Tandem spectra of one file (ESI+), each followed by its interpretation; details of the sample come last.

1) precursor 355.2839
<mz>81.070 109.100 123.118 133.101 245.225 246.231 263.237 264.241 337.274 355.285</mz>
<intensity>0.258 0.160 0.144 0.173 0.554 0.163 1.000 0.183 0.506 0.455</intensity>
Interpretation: C21H38O4, seen as [M+H]+: MG 18:2. Double-bond position and branching are not determined. Elutes at 8.6 min.
Annotated peaks: m/z 81.070 C6H9+ | m/z 109.100 C8H13+ | m/z 123.118 C9H15+ | m/z 133.101 C10H13+ | m/z 245.225 C18H29+ | m/z 263.237 C18H31O+ loss of C3H8O3 | m/z 337.274 C21H37O3+ loss of H2O | m/z 355.285 precursor

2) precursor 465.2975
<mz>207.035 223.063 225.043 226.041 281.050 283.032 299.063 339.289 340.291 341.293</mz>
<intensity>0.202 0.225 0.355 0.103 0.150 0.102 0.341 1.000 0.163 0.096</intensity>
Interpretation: No annotation. Elutes at 9.0 min.

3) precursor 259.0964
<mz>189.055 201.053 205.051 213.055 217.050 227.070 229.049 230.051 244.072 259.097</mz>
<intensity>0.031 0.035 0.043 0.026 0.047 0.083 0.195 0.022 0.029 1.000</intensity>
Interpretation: Likely formula C15H14O4 ([M+H]+, ion C15H15O4+). Elutes at 9.0 min.
Structure candidates for C15H14O4 [M+H]+, most likely first: Xanthoxyletin, COc1c2c(cc3oc(=O)ccc13)OC(C)(C)C=C2 0.24 | 5-Methoxyseselin, COc1cc2c(c3oc(=O)ccc13)C=CC(C)(C)O2 0.07 | not listed 0.69
Annotated peaks: m/z 189.055 C11H9O3+ loss of C4H6O | m/z 213.055 C13H9O3+ loss of C2H6O | m/z 217.050 C12H9O4+ loss of C3H6 | m/z 227.070 C14H11O3+ loss of CH4O | m/z 229.049 C13H9O4+ loss of C2H6 | m/z 244.072 C14H12O4+• | m/z 259.097 precursor

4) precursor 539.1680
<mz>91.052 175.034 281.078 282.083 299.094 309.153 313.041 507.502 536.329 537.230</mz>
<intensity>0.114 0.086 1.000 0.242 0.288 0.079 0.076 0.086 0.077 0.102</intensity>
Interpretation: Composition C30H28NaO8+; not identified further. Elutes at 9.0 min.
Annotated peaks: m/z 281.078 C15H14NaO4+

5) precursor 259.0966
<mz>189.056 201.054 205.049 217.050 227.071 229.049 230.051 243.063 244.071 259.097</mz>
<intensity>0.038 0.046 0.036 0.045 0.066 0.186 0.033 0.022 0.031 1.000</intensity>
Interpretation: Likely formula C15H14O4 ([M+H]+, ion C15H15O4+). Elutes at 9.0 min.
Structure candidates for C15H14O4 [M+H]+, most likely first: Xanthoxyletin, COc1c2c(cc3oc(=O)ccc13)OC(C)(C)C=C2 0.24 | 5-Methoxyseselin, COc1cc2c(c3oc(=O)ccc13)C=CC(C)(C)O2 0.07 | not listed 0.69
Annotated peaks: m/z 201.054 C12H9O3+ loss of C3H6O | m/z 205.049 C11H9O4+ loss of C4H6 | m/z 217.050 C12H9O4+ loss of C3H6 | m/z 229.049 C13H9O4+ loss of C2H6 | m/z 259.097 precursor

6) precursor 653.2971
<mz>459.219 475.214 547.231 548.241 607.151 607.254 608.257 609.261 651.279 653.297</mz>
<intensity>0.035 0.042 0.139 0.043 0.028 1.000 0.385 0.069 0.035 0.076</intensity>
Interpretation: Likely formula C37H40N4O7 ([M+H]+, ion C37H41N4O7+). Class: Tetrapyrroles and derivatives. Elutes at 9.2 min.
Annotated peaks: m/z 547.231 C30H33N3O7+• | m/z 607.254 C35H35N4O6+ loss of C2H6O | m/z 653.297 precursor

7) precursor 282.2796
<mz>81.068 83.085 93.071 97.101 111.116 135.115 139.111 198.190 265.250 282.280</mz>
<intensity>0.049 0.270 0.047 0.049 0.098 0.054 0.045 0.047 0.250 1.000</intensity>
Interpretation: Composition C18H36NO+; not identified further. Elutes at 9.3 min.
Annotated peaks: m/z 83.085 C6H11+ | m/z 93.071 C7H9+ | m/z 97.101 C7H13+ | m/z 111.116 C8H15+ | m/z 139.111 C9H15O+ | m/z 282.280 precursor

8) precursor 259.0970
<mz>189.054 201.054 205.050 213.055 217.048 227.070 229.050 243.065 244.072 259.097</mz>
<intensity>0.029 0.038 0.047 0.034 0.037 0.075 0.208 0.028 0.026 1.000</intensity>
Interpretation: Likely formula C15H14O4 ([M+H]+, ion C15H15O4+). Class: Coumarins and derivatives. Elutes at 9.6 min.
Structure candidates for C15H14O4 [M+H]+, most likely first: Xanthoxyletin, COc1c2c(cc3oc(=O)ccc13)OC(C)(C)C=C2 0.24 | 5-Methoxyseselin, COc1cc2c(c3oc(=O)ccc13)C=CC(C)(C)O2 0.07 | not listed 0.69
Annotated peaks: m/z 189.054 C11H9O3+ loss of C4H6O | m/z 201.054 C12H9O3+ loss of C3H6O | m/z 205.050 C11H9O4+ loss of C4H6 | m/z 213.055 C13H9O3+ loss of C2H6O | m/z 227.070 C14H11O3+ loss of CH4O | m/z 229.050 C13H9O4+ loss of C2H6 | m/z 243.065 C14H11O4+ loss of CH4 | m/z 244.072 C14H12O4+• | m/z 259.097 precursor

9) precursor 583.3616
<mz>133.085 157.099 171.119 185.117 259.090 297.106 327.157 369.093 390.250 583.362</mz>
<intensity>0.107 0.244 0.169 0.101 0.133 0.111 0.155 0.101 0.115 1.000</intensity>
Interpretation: Unknown. Elutes at 9.6 min.

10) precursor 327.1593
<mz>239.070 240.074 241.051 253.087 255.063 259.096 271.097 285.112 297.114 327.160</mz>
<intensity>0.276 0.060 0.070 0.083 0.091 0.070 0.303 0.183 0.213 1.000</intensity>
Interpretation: Likely formula C20H22O4 ([M+H]+, ion C20H23O4+). Elutes at 9.7 min.
Structure candidates for C20H22O4 [M+H]+, most likely first: Dentatin, C=CC(C)(C)c1c2c(c(OC)c3ccc(=O)oc13)C=CC(C)(C)O2 0.29 | C=CC(C)(C)c1c(OC)c2c(c3ccc(=O)oc13)OC(C)(C)C=C2 0.17 | not listed 0.54
Annotated peaks: m/z 239.070 C15H11O3+ loss of C5H12O | m/z 259.096 C15H15O4+ loss of C5H8 | m/z 271.097 C16H15O4+ loss of C4H8 | m/z 285.112 C17H17O4+ loss of C3H6 | m/z 327.160 precursor

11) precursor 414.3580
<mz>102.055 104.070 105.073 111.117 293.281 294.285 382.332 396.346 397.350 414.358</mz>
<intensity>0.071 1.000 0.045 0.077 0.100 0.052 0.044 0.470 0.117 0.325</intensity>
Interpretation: Composition C24H48NO4+; not identified further. Class: Carboxylic acids and derivatives. Elutes at 9.7 min.
Annotated peaks: m/z 102.055 C4H8NO2+ | m/z 104.070 C4H10NO2+ | m/z 111.117 C8H15+ | m/z 382.332 C23H44NO3+ loss of CH4O | m/z 396.346 C24H46NO3+ loss of H2O | m/z 414.358 precursor

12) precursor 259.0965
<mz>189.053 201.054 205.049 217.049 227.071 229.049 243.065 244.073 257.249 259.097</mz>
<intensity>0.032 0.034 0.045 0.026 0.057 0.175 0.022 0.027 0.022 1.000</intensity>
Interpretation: Likely formula C15H14O4 ([M+H]+, ion C15H15O4+). Elutes at 9.9 min.
Structure candidates for C15H14O4 [M+H]+, most likely first: Xanthoxyletin, COc1c2c(cc3oc(=O)ccc13)OC(C)(C)C=C2 0.24 | 5-Methoxyseselin, COc1cc2c(c3oc(=O)ccc13)C=CC(C)(C)O2 0.07 | not listed 0.69
Annotated peaks: m/z 201.054 C12H9O3+ loss of C3H6O | m/z 205.049 C11H9O4+ loss of C4H6 | m/z 217.049 C12H9O4+ loss of C3H6 | m/z 227.071 C14H11O3+ loss of CH4O | m/z 229.049 C13H9O4+ loss of C2H6 | m/z 243.065 C14H11O4+ loss of CH4 | m/z 244.073 C14H12O4+• | m/z 259.097 precursor

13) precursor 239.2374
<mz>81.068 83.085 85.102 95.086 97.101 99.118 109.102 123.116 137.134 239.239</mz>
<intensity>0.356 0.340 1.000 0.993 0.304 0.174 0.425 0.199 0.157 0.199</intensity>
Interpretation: Composition C16H31O+; not identified further. Elutes at 9.9 min.
Annotated peaks: m/z 83.085 C6H11+ | m/z 85.102 C6H13+ | m/z 95.086 C7H11+ | m/z 97.101 C7H13+ | m/z 109.102 C8H13+ | m/z 123.116 C9H15+ | m/z 239.239 precursor

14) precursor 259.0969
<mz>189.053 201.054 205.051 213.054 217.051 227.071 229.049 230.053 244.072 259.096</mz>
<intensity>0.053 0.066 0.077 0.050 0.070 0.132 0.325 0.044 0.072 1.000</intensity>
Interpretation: Likely formula C15H14O4 ([M+H]+, ion C15H15O4+). Elutes at 10.1 min.
Structure candidates for C15H14O4 [M+H]+, most likely first: Xanthoxyletin, COc1c2c(cc3oc(=O)ccc13)OC(C)(C)C=C2 0.24 | 5-Methoxyseselin, COc1cc2c(c3oc(=O)ccc13)C=CC(C)(C)O2 0.07 | not listed 0.69
Annotated peaks: m/z 201.054 C12H9O3+ loss of C3H6O | m/z 213.054 C13H9O3+ loss of C2H6O | m/z 229.049 C13H9O4+ loss of C2H6 | m/z 244.072 C14H12O4+• | m/z 259.096 precursor

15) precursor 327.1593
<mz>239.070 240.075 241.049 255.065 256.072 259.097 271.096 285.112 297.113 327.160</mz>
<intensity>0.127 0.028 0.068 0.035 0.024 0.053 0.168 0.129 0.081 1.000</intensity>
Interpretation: Likely formula C20H22O4 ([M+H]+, ion C20H23O4+). Elutes at 10.2 min.
Structure candidates for C20H22O4 [M+H]+, most likely first: Dentatin, C=CC(C)(C)c1c2c(c(OC)c3ccc(=O)oc13)C=CC(C)(C)O2 0.29 | C=CC(C)(C)c1c(OC)c2c(c3ccc(=O)oc13)OC(C)(C)C=C2 0.17 | not listed 0.54
Annotated peaks: m/z 239.070 C15H11O3+ loss of C5H12O | m/z 241.049 C14H9O4+ loss of C6H14 | m/z 255.065 C15H11O4+ loss of C5H12 | m/z 256.072 C15H12O4+• | m/z 259.097 C15H15O4+ loss of C5H8 | m/z 271.096 C16H15O4+ loss of C4H8 | m/z 285.112 C17H17O4+ loss of C3H6 | m/z 327.160 precursor

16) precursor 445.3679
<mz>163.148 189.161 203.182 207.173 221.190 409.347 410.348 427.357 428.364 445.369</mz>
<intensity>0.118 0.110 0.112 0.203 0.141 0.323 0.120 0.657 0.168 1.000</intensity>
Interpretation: Composition C29H49O3+; not identified further. Elutes at 10.4 min.
Annotated peaks: m/z 163.148 C12H19+ | m/z 221.190 C15H25O+ | m/z 427.357 C29H47O2+ loss of H2O | m/z 428.364 C29H48O2+• | m/z 445.369 precursor

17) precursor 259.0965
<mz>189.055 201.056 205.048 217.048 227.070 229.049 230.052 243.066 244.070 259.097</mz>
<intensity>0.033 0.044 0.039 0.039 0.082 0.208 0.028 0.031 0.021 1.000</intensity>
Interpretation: Likely formula C15H14O4 ([M+H]+, ion C15H15O4+). Elutes at 10.7 min.
Structure candidates for C15H14O4 [M+H]+, most likely first: Xanthoxyletin, COc1c2c(cc3oc(=O)ccc13)OC(C)(C)C=C2 0.24 | 5-Methoxyseselin, COc1cc2c(c3oc(=O)ccc13)C=CC(C)(C)O2 0.07 | not listed 0.69
Annotated peaks: m/z 189.055 C11H9O3+ loss of C4H6O | m/z 217.048 C12H9O4+ loss of C3H6 | m/z 227.070 C14H11O3+ loss of CH4O | m/z 229.049 C13H9O4+ loss of C2H6 | m/z 243.066 C14H11O4+ loss of CH4 | m/z 259.097 precursor

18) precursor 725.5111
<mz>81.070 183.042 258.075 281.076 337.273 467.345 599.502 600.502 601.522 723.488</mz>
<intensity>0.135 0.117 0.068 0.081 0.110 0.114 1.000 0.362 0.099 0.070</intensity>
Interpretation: Likely formula C41H73O8P ([M+H]+, ion C41H74O8P+). Elutes at 10.7 min.
Structure candidates for C41H73O8P [M+H]+, most likely first: CCCCCC=CCC=CCCCCCCCC(=O)OCC(COP(=O)(O)OCC)OC(=O)CCCCCCCC=CCC=CCCCCC 0.30 | CCC=CCC=CCC=CCCCCCC(=O)OC(COC(=O)CCCCCCCCCC=CCCCCCCCC)COP(=O)(O)OCC 0.12 | CCCC=CCC=CCCCCCCCC(=O)OCC(COP(=O)(O)OCC)OC(=O)CCCCCCCCCC=CCC=CCCCCC 0.04 | CCCCC=CCCCCCCCC(=O)OCC(COP(=O)(O)OCC)OC(=O)CCCCCCCCC=CCC=CCC=CCCCCC 0.04 | not listed 0.50
Annotated peaks: m/z 81.070 C6H9+ | m/z 183.042 C5H12O5P+ | m/z 337.273 C21H37O3+ | m/z 599.502 C39H67O4+

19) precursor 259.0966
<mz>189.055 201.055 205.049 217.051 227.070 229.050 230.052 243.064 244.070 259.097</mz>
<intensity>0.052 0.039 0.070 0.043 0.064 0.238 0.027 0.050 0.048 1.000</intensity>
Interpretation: Likely formula C15H14O4 ([M+H]+, ion C15H15O4+). Class: Coumarins and derivatives. Elutes at 10.7 min.
Structure candidates for C15H14O4 [M+H]+, most likely first: Xanthoxyletin, COc1c2c(cc3oc(=O)ccc13)OC(C)(C)C=C2 0.24 | 5-Methoxyseselin, COc1cc2c(c3oc(=O)ccc13)C=CC(C)(C)O2 0.07 | not listed 0.69
Annotated peaks: m/z 189.055 C11H9O3+ loss of C4H6O | m/z 201.055 C12H9O3+ loss of C3H6O | m/z 205.049 C11H9O4+ loss of C4H6 | m/z 227.070 C14H11O3+ loss of CH4O | m/z 229.050 C13H9O4+ loss of C2H6 | m/z 243.064 C14H11O4+ loss of CH4 | m/z 259.097 precursor

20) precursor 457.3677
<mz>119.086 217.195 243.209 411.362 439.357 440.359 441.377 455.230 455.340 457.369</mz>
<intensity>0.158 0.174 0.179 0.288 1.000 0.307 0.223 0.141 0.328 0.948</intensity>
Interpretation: Composition C30H49O3+; not identified further. Elutes at 10.8 min.
Structure candidates for C30H48O3 [M+H]+, most likely first: Bryonolic acid, CC1(C(=O)O)CCC2(C)CCC3(C)C4=C(CCC3(C)C2C1)C1(C)CCC(O)C(C)(C)C1CC4 0.14 | Isomangiferolic acid, CC(=CCCC(C)C1CCC2(C)C3CCC4C(C)(C)C(O)CCC45CC35CCC12C)C(=O)O 0.07 | Ganoderique acid Z, CC(=CCCC(C)C1CCC2(C)C3=C(CCC12C)C1(C)CCC(O)C(C)(C)C1CC3)C(=O)O 0.07 | not listed 0.72
Annotated peaks: m/z 119.086 C9H11+ | m/z 217.195 C16H25+ | m/z 411.362 C29H47O+ loss of CH2O2 | m/z 439.357 C30H47O2+ loss of H2O | m/z 457.369 precursor

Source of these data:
Organism or sample type: Citrus sinensis
Mass spectrometer: maXis 4G
Study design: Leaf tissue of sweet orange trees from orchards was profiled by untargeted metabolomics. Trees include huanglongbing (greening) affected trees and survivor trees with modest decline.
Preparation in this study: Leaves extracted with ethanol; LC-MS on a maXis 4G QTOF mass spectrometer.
Method: maXis 4G LC-MS
Material: leaf
Extract: ethanol
Data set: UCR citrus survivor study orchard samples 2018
